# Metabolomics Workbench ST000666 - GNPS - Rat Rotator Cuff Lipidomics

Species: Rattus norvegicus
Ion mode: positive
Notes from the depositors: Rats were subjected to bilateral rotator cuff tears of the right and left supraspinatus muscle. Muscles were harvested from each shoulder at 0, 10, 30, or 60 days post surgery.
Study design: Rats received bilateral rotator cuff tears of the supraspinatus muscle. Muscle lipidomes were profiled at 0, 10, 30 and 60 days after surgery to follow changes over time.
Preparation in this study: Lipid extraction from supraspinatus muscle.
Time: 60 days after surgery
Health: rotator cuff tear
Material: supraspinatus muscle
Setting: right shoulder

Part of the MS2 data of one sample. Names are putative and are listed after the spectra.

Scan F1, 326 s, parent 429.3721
429.3733	100 [C29H49O2+ precursor]
165.0910	46 [C10H13O2+]
163.1115	10 [C11H15O+]
205.1222	8 [C13H17O2+]
191.1063	7 [C12H15O2+]
177.0906	6 [C11H13O2+]
401.3428	5 [C27H45O2+ (C2H4 lost)]
219.1381	5 [C14H19O2+]
149.0959	5 [C10H13O+]
411.3630	4 [C29H47O+ (H2O lost)]
175.1117	4 [C12H15O+]
233.1538	3 [C15H21O2+]
303.2331	3 [C20H31O2+]
201.1270	3 [C14H17O+]
289.2159	2 [C19H29O2+]
137.0957	2 [C9H13O+]
317.2484	2 [C21H33O2+]
373.3114	2 [C25H41O2+ (C4H8 lost)]
247.1689	2 [C16H23O2+]
275.2009	2
187.1116	2
261.1855	2
215.1435	2
359.2954	1
345.2791	1
331.2644	1
189.1272	1
57.0728	1
Scan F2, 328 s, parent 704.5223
704.5248	100 [C38H75NO8P+ precursor]
184.0731	32 [C5H15NO4P+]
575.5042	18 [C37H67O4+]
469.3640	2 [C24H54O6P+]
489.4037	1
702.3011	1
Scan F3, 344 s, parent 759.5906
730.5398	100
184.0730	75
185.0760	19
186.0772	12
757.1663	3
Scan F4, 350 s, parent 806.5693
806.5687	100 [C46H81NO8P+ precursor]
184.0729	41 [C5H15NO4P+]
804.0204	6
792.5557	3 [C45H79NO8P+ (CH2 lost)]
520.3401	2 [C26H51NO7P+]
86.0975	1
124.9998	1
526.3290	1
502.3301	1
184.8578	1
544.3400	1
184.9689	1
166.0623	1
623.5018	1
Scan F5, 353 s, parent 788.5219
647.5032	100 [C43H67O4+]
788.5242	45 [C45H75NO8P+ precursor]
603.5354	30 [C39H71O4+]
648.5789	5
337.2750	4
645.4597	3
354.2805	3
786.0299	2
385.2755	2
184.0738	2
780.5574	2
263.2378	2
478.2934	1
Scan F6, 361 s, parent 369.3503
369.3521	100 [C27H45+ precursor]
147.1163	12 [C11H15+]
161.1320	11 [C12H17+]
175.1476	5 [C13H19+]
149.1316	4 [C11H17+]
135.1165	4 [C10H15+]
215.1802	4 [C16H23+]
243.2110	4 [C18H27+]
189.1624	3
259.2444	3
203.1790	3 [C15H23+]
95.0850	3 [C7H11+]
287.2745	3 [C21H35+ (C6H10 lost)]
81.0706	3 [C6H9+]
233.2262	3 [C17H29+]
257.2279	2 [C19H29+]
133.1013	2 [C10H13+]
109.1012	2 [C8H13+]
201.1641	2 [C15H21+]
219.2114	2 [C16H27+]
229.1953	2 [C17H25+]
273.2569	2 [C20H33+ (C7H12 lost)]
217.1949	2 [C16H25+]
163.1477	2 [C12H19+]
247.2416	2 [C18H31+]
159.1169	2 [C12H15+]
121.1004	1 [C9H13+]
123.1164	1 [C9H15+]
Scan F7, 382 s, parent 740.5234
599.5027	100 [C39H67O4+]
740.5222	44 [C41H75NO8P+ precursor]
313.2747	24 [C19H37O3+]
600.5381	4
330.2804	3
597.6125	3
203.1798	3
575.5049	2
239.2380	2
367.2855	2
738.1802	2
361.2755	2
269.2275	2
454.2951	2
436.2834	1
Scan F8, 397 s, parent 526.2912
508.2828	100 [C27H43NO6P+ (H2O lost)]
385.2763	43
526.2903	34 [C27H45NO7P+ precursor]
211.1483	2
161.1362	2
55.0577	1
Scan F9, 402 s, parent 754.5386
613.5194	100 [C40H69O4+]
754.5403	94 [C42H77NO8P+ precursor]
700.5283	14 [C39H75NO7P+ (C3H2O lost)]
327.2894	10 [C20H39O3+]
337.2747	5 [C21H37O3+]
559.5118	2
364.2620	2
313.2745	2
390.2976	1
Scan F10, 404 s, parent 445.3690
445.3673	100 [C29H49O3+ precursor]
139.0749	21 [C8H11O2+]
307.2993	18 [C21H39O+]
289.2883	11 [C21H37+]
427.3558	11 [C29H47O2+ (H2O lost)]
417.3731	8 [C28H49O2+ (CO lost)]
165.0901	7
149.1315	5
163.1483	5 [C12H19+]
193.0854	5 [C11H13O3+]
165.0535	4
189.1273	4 [C13H17O+]
221.1176	3 [C13H17O3+]
217.1234	3 [C14H17O2+]
291.1956	3 [C18H27O3+]
231.1353	3
205.1939	2
203.1052	2
151.0762	2 [C9H11O2+]
235.1352	2
135.1181	2
319.2332	2
95.0860	2 [C7H11+]
81.0726	2
69.0716	2
57.0725	2
333.2380	2
219.1422	2
Scan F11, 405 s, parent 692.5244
551.5020	100 [C35H67O4+]
692.5202	41 [C37H75NO8P+ precursor]
577.5144	12
571.4687	12
606.5108	11 [C37H68NO5+ (H7O3P lost)]
589.4803	11 [C37H65O5+]
445.3648	9
337.2740	8 [C21H37O3+]
309.2422	5 [C19H33O3+]
311.2569	3
335.2587	3
606.5570	2
239.2348	2
313.2739	2
307.2973	2
282.2766	1
Scan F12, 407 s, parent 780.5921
780.5884	100 [C45H83NO7P+ precursor]
184.0735	27 [C5H15NO4P+]
762.5923	23
639.5349	11
385.2744	5 [C25H37O3+]
185.0767	2
378.2762	2 [C19H41NO4P+]
186.0777	1
778.1287	1
761.5895	1
621.5240	1
526.3274	1
Scan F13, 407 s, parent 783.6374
780.5905	100
184.0734	63 [C5H15NO4P+]
639.5366	18
762.5933	6
185.0759	6
724.4981	5
600.5051	3
526.3250	1
781.0956	1
781.1344	1
578.5211	1
Scan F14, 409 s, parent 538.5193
520.5098	100 [C34H66NO2+ (H2O lost)]
264.2684	96 [C18H34N+]
282.2793	11 [C18H36NO+]
252.2673	8
502.4979	7 [C34H64NO+ (2 H2O lost)]
538.5179	7 [C34H68NO3+ precursor]
490.4963	3
256.2633	2
521.1359	2
Scan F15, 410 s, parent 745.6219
745.6222	100 [C42H86N2O6P+ precursor]
577.5197	66
184.0730	38 [C5H15NO4P+]
718.5415	23
604.5386	15
603.5381	2
727.6122	1
265.2525	1
Scan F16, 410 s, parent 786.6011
786.5985	100 [C44H85NO8P+ precursor]
184.0725	43 [C5H15NO4P+]
784.1143	8
524.3715	3 [C26H55NO7P+]
184.8576	2
86.0975	1
124.9998	1
603.5320	1
750.5459	1
502.3274	1
184.9668	1
756.5814	1
506.3601	1
166.0619	1
Scan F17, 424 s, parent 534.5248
534.5248	100 [C35H68NO2+ precursor]
264.2693	69 [C18H34N+]
429.3738	12
282.2798	10 [C18H36NO+]
516.5139	10 [C35H66NO+ (H2O lost)]
252.2689	7 [C17H34N+]
504.5128	3 [C34H66NO+ (CH2O lost)]
270.2800	1
165.0914	1
532.8411	1
Scan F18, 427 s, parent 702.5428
702.5435	100 [C39H77NO7P+ precursor]
313.2745	53 [C19H37O3+]
390.2779	31 [C20H41NO4P+]
339.2903	31 [C21H39O3+]
561.5253	22 [C37H69O3+]
364.2621	15
436.2824	4 [C21H43NO6P+]
684.5351	4 [C39H75NO6P+ (H2O lost)]
682.5406	3
292.3001	2
337.2744	2
462.2973	2
700.3192	2
305.2838	1
257.2483	1
266.2842	1
279.2691	1
464.3133	1
239.2367	1
311.2587	1
312.2924	1
361.2758	1
265.2518	1
Scan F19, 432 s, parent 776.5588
776.5595	100 [C45H79NO7P+ precursor]
385.2744	75 [C25H37O3+]
392.2936	41
635.5408	21 [C43H71O3+]
508.2829	5 [C27H43NO6P+]
728.5609	4
758.5507	4 [C45H77NO6P+ (H2O lost)]
294.3169	3 [C20H40N+]
307.3007	3 [C21H39O+]
339.2916	2
774.1034	2
466.3299	1
390.2784	1
354.2805	1
384.0656	1
Scan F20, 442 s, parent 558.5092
523.4713	100 [C33H63O4+ (H2O + NH3 lost)]
285.2432	27 [C17H33O3+]
313.2742	25 [C19H37O3+]
558.5102	11 [C33H68NO5+ precursor]
541.4825	3
523.6031	3
211.2057	3
521.8160	2
541.4067	2
239.2365	1
341.3022	1
523.3552	1
Scan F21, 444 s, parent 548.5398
548.5400	100 [C36H70NO2+ precursor]
264.2691	79 [C18H34N+]
282.2798	13 [C18H36NO+]
530.5306	13 [C36H68NO+ (H2O lost)]
252.2691	8 [C17H34N+]
518.5285	4 [C35H68NO+ (CH2O lost)]
284.2947	2
546.8113	1
Scan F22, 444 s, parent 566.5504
548.5402	100 [C36H70NO2+ (H2O lost)]
264.2695	89 [C18H34N+]
566.5513	21 [C36H72NO3+ precursor]
530.5303	14 [C36H68NO+ (2 H2O lost)]
282.2800	14 [C18H36NO+]
252.2695	9 [C17H34N+]
518.5303	4 [C35H68NO+ (CH4O2 lost)]
284.2950	2
546.8109	2

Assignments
F1 (429.3721): Ion formula C29H49O2+; adduct and structure open. Class: Prenol lipids. (p = 0.99)
F2 (704.5223): phosphatidylcholine; PC 30:1; C38H74NO8P; [M+H]+. Sum composition; the individual chains are not resolved.
F3 (759.5906): Not annotated.
F4 (806.5693): PC 38:6, C46H80NO8P, [M+H]+; phosphatidylcholine by its class-specific fragments.
F5 (788.5219): phosphatidylethanolamine; PE 40:8; C45H74NO8P; [M+H]+. Sum composition; the individual chains are not resolved.
F6 (369.3503): Ion formula C27H45+; adduct and structure open. Class: Steroids and steroid derivatives.
F7 (740.5234): Lipid: PE 36:4 (C41H74NO8P, [M+H]+).
F8 (526.2912): Lipid: LPE 22:6 (C27H44NO7P, [M+H]+).
F9 (754.5386): Lipid: PE 37:4 (C42H76NO8P, [M+H]+).
F10 (445.3690): Ion formula C29H49O3+; adduct and structure open. (p = 0.98)
F11 (692.5244): Fragments are those of a phosphatidylethanolamine. Mass fits PE 32:0, C37H74NO8P, as [M+H]+.
F12 (780.5921): Ion formula C45H83NO7P+; adduct and structure open. (p = 0.92)
F13 (783.6374): SM 40:3;O2, C45H87N2O6P, [M+H]+; sphingomyelin by its class-specific fragments.
F14 (538.5193): Head-group and chain ions give ceramide: Cer 18:1;O2/16:0, C34H67NO3, [M+H]+.
F15 (745.6219): Fragments are those of a sphingomyelin. Mass fits SM 37:1;O2, C42H85N2O6P, as [M+H]+.
F16 (786.6011): Lipid: PC 36:2 (C44H84NO8P, [M+H]+).
F17 (534.5248): Ion formula C35H68NO2+; adduct and structure open.
F18 (702.5428): Ion formula C39H77NO7P+; adduct and structure open. (p = 1.00)
F19 (776.5588): Ion formula C45H79NO7P+; adduct and structure open. Class: Glycerophospholipids. (p = 1.00)
F20 (558.5092): Level 3: DG 14:0_16:0 | C33H64O5 | [M+NH4]+. Branching and the place of the chain on the backbone are not determined.
F21 (548.5398): Ion formula C36H70NO2+; adduct and structure open. (p = 1.00)
F22 (566.5504): Head-group and chain ions give ceramide: Cer 18:1;O2/18:0, C36H71NO3, [M+H]+.
